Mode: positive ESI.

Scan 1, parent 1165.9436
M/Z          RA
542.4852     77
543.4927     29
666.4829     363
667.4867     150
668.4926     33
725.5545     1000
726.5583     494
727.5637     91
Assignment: Unknown. tR 522 s.

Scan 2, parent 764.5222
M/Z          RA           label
120.9662     371
121.1038     87
158.9628     564
164.0092     568          C4H7NO4P+
226.9506     334
239.2353     118          C16H31O+
313.2713     258          C19H37O3+
385.2738     108          C25H37O3+
415.2126     100
560.4963     322
561.5036     96
599.5051     211
600.4922     154
621.4847     729
622.4870     388
623.4150     146
623.5016     1000         C41H67O4+
624.5075     608          C37H71NO4P+
625.4996     123
719.4541     206
720.4599     100
762.4981     223
Assignment: Lipid: PE 38:6 (C43H74NO8P, [M+H]+). Sum composition; the individual chains are not resolved. tR 569 s.

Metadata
Source given for the study: animalia
MS platform: maXis
Preparation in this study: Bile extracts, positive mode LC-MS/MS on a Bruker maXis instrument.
Material: bile
Method: positive mode LC-MS/MS, maXis
Data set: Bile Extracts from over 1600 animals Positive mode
